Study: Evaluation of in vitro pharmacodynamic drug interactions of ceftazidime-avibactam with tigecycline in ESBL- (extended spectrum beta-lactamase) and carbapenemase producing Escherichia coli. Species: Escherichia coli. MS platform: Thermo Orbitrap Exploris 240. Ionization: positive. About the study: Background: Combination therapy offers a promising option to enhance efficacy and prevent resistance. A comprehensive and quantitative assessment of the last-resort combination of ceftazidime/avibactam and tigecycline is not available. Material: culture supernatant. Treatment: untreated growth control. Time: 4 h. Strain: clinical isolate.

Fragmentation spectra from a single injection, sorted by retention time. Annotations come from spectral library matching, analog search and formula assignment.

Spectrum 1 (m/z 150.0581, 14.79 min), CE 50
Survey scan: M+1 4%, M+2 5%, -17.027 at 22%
56.049 ... 100 [C3H6N+ (C2H6O2S lost)]
61.010 ... 84 [C2H5S+ (C3H7NO2 lost)]
74.024 ... 7 [C2H4NO2+ (C3H8S lost)]
87.026 ... 11 [C4H7S+ (CH5NO2 lost)]
102.055 ... 10 [C4H8NO2+ (CH4S lost)]
104.053 ... 35 [C4H10NS+ (CH2O2 lost)]
133.032 ... 25 [C5H9O2S+ (NH3 lost)]
[M+H]+, C5H11NO2S, CSCCC(N)C(=O)O, Methionine [level 2] Stereochemistry is not determined. Belongs to Organic acids and derivatives > Carboxylic acids and derivatives.

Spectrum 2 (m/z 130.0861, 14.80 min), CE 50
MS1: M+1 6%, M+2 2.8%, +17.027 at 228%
56.049 ... 4
70.065 ... 5 [C4H8N+ (C2H4O2 lost)]
84.044 ... 17 [C4H6NO+ (C2H6O lost)]
84.081 ... 100 [C5H10N+ (CH2O2 lost)]
130.086 ... 21 [C6H12NO2+ precursor]
C6H12NO2+; most likely C6H11NO2 as [M+H]+. No structure assigned. Class: Carboxylic acids and derivatives.
Possible structures for C6H11NO2 [M+H]+ (probability): Pipecolic acid, O=C(O)C1CCCCN1, p=35%; other, p=65%

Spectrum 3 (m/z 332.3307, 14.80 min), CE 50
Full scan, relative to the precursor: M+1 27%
58.065 ... 40 [C3H8N+]
84.081 ... 20 [C5H10N+]
91.054 ... 100 [C7H7+]
240.268 ... 28 [C16H34N+ (C7H8 lost)]
332.331 ... 41 [C23H42N+ precursor]
Benzyl-dimethyl-tetradecylammonium, CCCCCCCCCCCCCC[N+](C)(C)Cc1ccccc1 or a close isomer (C23H42N, [M]+). Class: Benzene and substituted derivatives.
Possible structures for C23H42N [M]+ (probability): Benzyl-dimethyl-tetradecylammonium, CCCCCCCCCCCCCC[N+](C)(C)Cc1ccccc1, p=97%; other, p=3%

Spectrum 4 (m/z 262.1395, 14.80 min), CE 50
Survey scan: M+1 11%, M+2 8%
60.056 ... 3
70.065 ... 20 [C4H8N+ (C6H12N2O5 lost)]
84.081 ... 100 [C5H10N+ (C5H10N2O5 lost)]
129.102 ... 4
The ion is C10H20N3O5+. Class: Carboxylic acids and derivatives.

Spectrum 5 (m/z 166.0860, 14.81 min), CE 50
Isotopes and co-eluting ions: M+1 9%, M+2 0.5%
93.070 ... 3 [C7H9+ (C2H3NO2 lost)]
103.054 ... 15 [C8H7+ (CH5NO2 lost)]
120.081 ... 100 [C8H10N+ (CH2O2 lost)]
C9H11NO2, seen as [M+H]+. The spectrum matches Phenylalanine, NC(Cc1ccccc1)C(=O)O (MSI level 2). Class: Organic acids and derivatives > Carboxylic acids and derivatives.

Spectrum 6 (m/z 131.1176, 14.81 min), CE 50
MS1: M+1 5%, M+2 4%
46.029 ... 30 [CH4NO+ (C5H11N lost)]
58.029 ... 36 [C2H4NO+ (C4H11N lost)]
69.070 ... 60 [C5H9+ (CH6N2O lost)]
84.081 ... 16 [C5H10N+ (CH5NO lost)]
85.084 ... 52
86.096 ... 100 [C5H12N+ (CH3NO lost)]
103.054 ... 22
114.091 ... 49 [C6H12NO+ (NH3 lost)]
127.070 ... 8
131.118 ... 23 [C6H15N2O+ precursor]
C6H15N2O+; most likely C6H14N2O as [M+H]+. No structure assigned. Class: Carboxylic acids and derivatives.
Possible structures for C6H14N2O [M+H]+ (probability): N-(5-aminopentyl)formamide, NCCCCCNC=O, p=45%; other, p=55%

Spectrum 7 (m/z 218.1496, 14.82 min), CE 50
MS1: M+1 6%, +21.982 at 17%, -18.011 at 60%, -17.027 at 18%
70.065 ... 6 [C4H8N+ (C5H12N2O3 lost)]
84.081 ... 100 [C5H10N+ (C4H10N2O3 lost)]
85.084 ... 6
102.969 ... 7
119.002 ... 5
121.028 ... 5
122.890 ... 6
129.102 ... 10 [C6H13N2O+ (C3H7NO2 lost)]
130.088 ... 5
The ion is C9H20N3O3+. Class: Carboxylic acids and derivatives.

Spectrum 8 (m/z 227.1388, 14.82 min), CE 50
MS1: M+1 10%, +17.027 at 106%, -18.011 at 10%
58.065 ... 72 [C3H8N+ (C8H11NO3 lost)]
68.050 ... 36 [C4H6N+ (C7H13NO3 lost)]
70.065 ... 72 [C4H8N+ (C7H11NO3 lost)]
82.065 ... 100 [C5H8N+ (C6H11NO3 lost)]
153.138 ... 39 [C9H17N2+ (C2H2O3 lost)]
181.134 ... 87 [C10H17N2O+ (CH2O2 lost)]
210.132 ... 42
C11H19N2O3+; most likely C11H18N2O3 as [M+H]+. No structure assigned. Class: Carboxylic acids and derivatives.
